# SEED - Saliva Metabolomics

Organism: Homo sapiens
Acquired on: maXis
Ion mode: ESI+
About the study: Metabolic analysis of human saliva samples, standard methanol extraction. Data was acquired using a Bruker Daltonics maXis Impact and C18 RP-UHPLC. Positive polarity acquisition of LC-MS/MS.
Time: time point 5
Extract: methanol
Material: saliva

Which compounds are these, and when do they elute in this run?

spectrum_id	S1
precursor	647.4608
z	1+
147.118 (4%) [C11H15+]
189.165 (4%) [C14H21+]
291.114 (6%) [C16H20O3P+]
347.174 (7%)
403.242 (3%) [C24H36O3P+]
441.290 (14%)
509.453 (3%)
591.388 (4%)
644.564 (2%)
644.639 (2%)
645.536 (3%)
647.457 (100%) [C42H64O3P+ precursor]
$$$$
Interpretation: Likely formula C42H63O3P ([M+H]+, ion C42H64O3P+). Class: Benzene and substituted derivatives. Retention time: 12.07 min.
Chance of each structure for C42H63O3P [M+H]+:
Irgafos 168, CC(C)(C)c1ccc(OP(Oc2ccc(C(C)(C)C)cc2C(C)(C)C)Oc2ccc(C(C)(C)C)cc2C(C)(C)C)c(C(C)(C)C)c1 0.27
tris(3,5-ditert-butylphenyl) phosphite, CC(C)(C)c1cc(OP(Oc2cc(C(C)(C)C)cc(C(C)(C)C)c2)Oc2cc(C(C)(C)C)cc(C(C)(C)C)c2)cc(C(C)(C)C)c1 0.06
not listed 0.67

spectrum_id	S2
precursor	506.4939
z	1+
238.254 (11%)
239.257 (2%)
250.254 (100%) [C17H32N+]
251.257 (18%)
252.264 (4%)
256.264 (2%)
264.270 (35%) [C18H34N+]
265.271 (8%)
268.264 (16%) [C17H34NO+]
282.280 (6%) [C18H36NO+]
506.488 (2%) [C33H64NO2+ precursor]
$$$$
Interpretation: ceramide; Cer 33:1;O2; C33H65NO3; [M+H-H2O]+. Retention time: 10.40 min.

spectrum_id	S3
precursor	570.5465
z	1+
76.040 (6%) [C2H6NO2+]
81.070 (11%) [C6H9+]
95.086 (7%) [C7H11+]
97.100 (8%)
121.100 (8%)
135.117 (6%) [C10H15+]
162.907 (13%)
163.149 (8%) [C12H19+]
233.226 (18%) [C17H29+]
251.238 (15%) [C17H31O+]
254.253 (7%)
264.268 (13%) [C18H34N+]
266.286 (53%)
267.289 (8%)
268.267 (11%)
280.305 (7%)
284.295 (89%) [C18H38NO+]
285.299 (19%)
298.314 (13%)
326.272 (39%)
326.303 (11%)
327.272 (10%)
344.284 (11%)
534.525 (35%) [C35H68NO2+ loss of 2 H2O]
535.523 (13%)
552.535 (100%) [C35H70NO3+ loss of H2O]
553.537 (38%)
568.565 (6%)
$$$$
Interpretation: Likely formula C35H71NO4 ([M+H]+, ion C35H72NO4+). Class: Sphingolipids. Retention time: 10.47 min.

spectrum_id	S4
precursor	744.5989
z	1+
184.074 (50%) [C9H12O4+•]
185.076 (2%)
224.240 (2%)
236.238 (9%) [C16H30N+]
252.269 (20%) [C17H34N+]
253.272 (6%)
264.269 (100%) [C18H34N+]
265.272 (24%)
282.280 (14%) [C18H36NO+]
283.284 (5%)
300.290 (3%)
534.524 (14%) [C35H68NO2+]
535.534 (2%)
546.526 (32%) [C36H68NO2+]
547.527 (14%)
548.534 (8%)
549.547 (2%)
558.487 (2%)
564.534 (19%) [C36H70NO3+]
565.541 (8%)
726.590 (9%) [C42H80NO8+ loss of H2O]
727.604 (2%)
$$$$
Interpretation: Best formula C42H81NO9 as [M+H]+; not identified further. Retention time: 10.18 min.

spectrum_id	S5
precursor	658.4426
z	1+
85.104 (4%)
95.084 (4%)
97.101 (4%) [C7H13+]
109.102 (12%) [C8H13+]
120.966 (43%)
126.054 (2%)
145.997 (3%)
164.009 (99%) [C2H8NNaO4P+]
165.013 (4%)
166.010 (3%)
179.179 (3%)
184.074 (100%)
185.074 (4%)
204.089 (4%)
284.262 (3%)
373.175 (6%) [C16H31NaO6P+]
401.207 (4%)
419.212 (6%)
495.441 (80%)
496.444 (36%)
497.441 (3%)
517.423 (60%) [C31H58NaO4+]
518.426 (12%)
519.436 (3%)
520.439 (3%)
615.399 (30%) [C31H61NaO8P+ loss of C2H5N]
616.399 (18%)
658.442 (50%) [C33H66NNaO8P+ precursor]
$$$$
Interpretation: Ion formula C33H66NNaO8P+; adduct and structure open. Retention time: 9.54 min.

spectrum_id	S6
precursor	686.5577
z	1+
95.088 (4%)
109.101 (3%)
121.101 (3%)
123.117 (4%)
211.207 (5%)
236.238 (4%) [C16H30N+]
238.251 (11%)
250.254 (100%) [C17H32N+]
251.256 (26%)
252.265 (4%)
264.269 (43%) [C18H34N+]
265.274 (5%)
268.262 (15%)
282.281 (4%)
304.263 (4%)
335.260 (3%)
476.486 (4%)
488.481 (7%)
489.482 (4%)
506.494 (16%) [C33H64NO2+]
507.495 (5%)
545.458 (89%)
546.462 (38%)
547.466 (10%)
550.521 (6%) [C35H68NO3+]
668.548 (10%) [C39H74NO7+ loss of H2O]
669.538 (3%)
684.491 (3%)
$$$$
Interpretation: [M+H]+ of HexCer 33:1;O2, C39H75NO8 (rule-based lipid annotation). Retention time: 9.53 min.
